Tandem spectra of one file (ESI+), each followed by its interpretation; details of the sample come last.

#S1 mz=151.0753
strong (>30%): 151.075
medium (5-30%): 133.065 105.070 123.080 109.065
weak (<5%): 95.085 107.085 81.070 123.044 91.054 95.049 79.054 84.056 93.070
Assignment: Ion formula C9H11O2+; adduct and structure open. (p = 1.00). Retention 2.3 min.
Annotated peaks: m/z 79.054 C6H7+; m/z 81.070 C6H9+; m/z 91.054 C7H7+; m/z 93.070 C7H9+; m/z 95.049 C6H7O+; m/z 95.085 C7H11+; m/z 105.070 C8H9+; m/z 107.085 C8H11+; m/z 109.065 C7H9O+; m/z 123.044 C7H7O2+; m/z 123.080 C8H11O+; m/z 133.065 C9H9O+; m/z 151.075 C9H11O2+ precursor

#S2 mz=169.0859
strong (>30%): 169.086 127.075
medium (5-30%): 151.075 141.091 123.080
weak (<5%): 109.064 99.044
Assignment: C9H13O3+; most likely C9H12O3 as [M+H]+. No structure assigned. (p = 0.92). Retention 2.6 min.
Ranked candidates for C9H12O3 [M+H]+: 3-methyl-4,7-dioxooct-2-enal, CC(=O)CCC(=O)C(C)=CC=O 0.06; 3-acetyl-4-methylhex-3-ene-2,5-dione, CC(=O)C(C)=C(C(C)=O)C(C)=O 0.05; 4-acetylhept-3-ene-2,6-dione, CC(=O)C=C(CC(C)=O)C(C)=O 0.04; CC(=O)C1=C(C)OC2OCCC12 0.04; other 0.81
Annotated peaks: m/z 99.044 C5H7O2+; m/z 109.064 C7H9O+; m/z 123.080 C8H11O+; m/z 127.075 C7H11O2+; m/z 141.091 C8H13O2+; m/z 151.075 C9H11O2+; m/z 169.086 C9H13O3+ precursor

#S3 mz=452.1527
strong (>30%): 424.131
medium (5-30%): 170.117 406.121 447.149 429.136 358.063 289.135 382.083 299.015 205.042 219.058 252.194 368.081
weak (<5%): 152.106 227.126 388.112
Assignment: Not annotated. Retention 9.6 min.

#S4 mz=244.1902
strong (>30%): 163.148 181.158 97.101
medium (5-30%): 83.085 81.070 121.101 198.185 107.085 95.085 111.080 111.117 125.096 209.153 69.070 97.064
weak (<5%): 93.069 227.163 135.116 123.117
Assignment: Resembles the [M+H]+ spectrum of Brassylic acid (O=C(O)CCCCCCCCCCCC(=O)O, m/z 245.1747); the precursor differs by +HN -O. So [M+H]+ of C13H25NO3. Most simply O replaced by NH (such as acid to amide), position undetermined. The link is tentative. Retention 10.8 min.
Annotated peaks: m/z 69.070 C5H9+; m/z 81.070 C6H9+; m/z 83.085 C6H11+; m/z 93.069 C7H9+; m/z 95.085 C7H11+; m/z 97.064 C6H9O+; m/z 97.101 C7H13+; m/z 107.085 C8H11+; m/z 111.080 C7H11O+; m/z 121.101 C9H13+; m/z 123.117 C9H15+; m/z 125.096 C8H13O+; m/z 135.116 C10H15+; m/z 163.148 C12H19+; m/z 181.158 C12H21O+; m/z 198.185 C12H24NO+; m/z 209.153 C13H21O2+; m/z 227.163 C13H23O3+

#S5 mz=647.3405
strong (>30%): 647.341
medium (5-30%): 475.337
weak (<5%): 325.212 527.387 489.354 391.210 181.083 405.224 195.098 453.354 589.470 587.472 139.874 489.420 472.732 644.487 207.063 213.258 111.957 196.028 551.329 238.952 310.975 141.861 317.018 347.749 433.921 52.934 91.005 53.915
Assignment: No annotation. Retention 11.5 min.

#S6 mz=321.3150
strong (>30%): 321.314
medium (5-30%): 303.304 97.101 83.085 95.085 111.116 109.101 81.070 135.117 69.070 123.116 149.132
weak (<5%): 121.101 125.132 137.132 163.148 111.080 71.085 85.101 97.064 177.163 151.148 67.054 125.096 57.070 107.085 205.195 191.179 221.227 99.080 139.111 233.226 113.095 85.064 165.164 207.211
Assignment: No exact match. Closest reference: FA 18:1 ([M+H-H2O]+ 265.2526), shifted by +56.0626 (+C4H8). That gives C22H41O+. Likely change: C4H8 more (longer chain). Retention 11.5 min.
Annotated peaks: m/z 57.070 C4H9+; m/z 67.054 C5H7+; m/z 69.070 C5H9+; m/z 71.085 C5H11+; m/z 81.070 C6H9+; m/z 83.085 C6H11+; m/z 85.064 C5H9O+; m/z 85.101 C6H13+; m/z 95.085 C7H11+; m/z 97.064 C6H9O+; m/z 97.101 C7H13+; m/z 99.080 C6H11O+; m/z 107.085 C8H11+; m/z 109.101 C8H13+; m/z 111.080 C7H11O+; m/z 111.116 C8H15+; m/z 113.095 C7H13O+; m/z 121.101 C9H13+; m/z 123.116 C9H15+; m/z 125.096 C8H13O+; m/z 125.132 C9H17+; m/z 135.117 C10H15+; m/z 137.132 C10H17+; m/z 139.111 C9H15O+; m/z 149.132 C11H17+; m/z 151.148 C11H19+; m/z 163.148 C12H19+; m/z 165.164 C12H21+; m/z 177.163 C13H21+; m/z 191.179 C14H23+; m/z 205.195 C15H25+; m/z 207.211 C15H27+; m/z 221.227 C16H29+; m/z 233.226 C17H29+; m/z 303.304 C22H39+; m/z 321.314 C22H41O+ precursor

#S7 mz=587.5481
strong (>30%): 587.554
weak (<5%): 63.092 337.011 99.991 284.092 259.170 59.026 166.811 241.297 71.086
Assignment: No annotation. Retention 11.8 min.

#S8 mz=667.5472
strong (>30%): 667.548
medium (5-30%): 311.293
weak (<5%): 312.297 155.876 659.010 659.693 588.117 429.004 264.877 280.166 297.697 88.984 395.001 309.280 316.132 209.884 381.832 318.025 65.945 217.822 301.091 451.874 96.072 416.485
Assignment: No annotation. Retention 12.8 min.

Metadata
Source given for the study: environmental samples
Mass spectrometer: LTQ Orbitrap Elite
Method: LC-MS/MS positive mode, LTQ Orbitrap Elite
Latitude and longitude as deposited: 32.87 N, 117.25 W
Setting: coastal air
Material: aerosol
Project: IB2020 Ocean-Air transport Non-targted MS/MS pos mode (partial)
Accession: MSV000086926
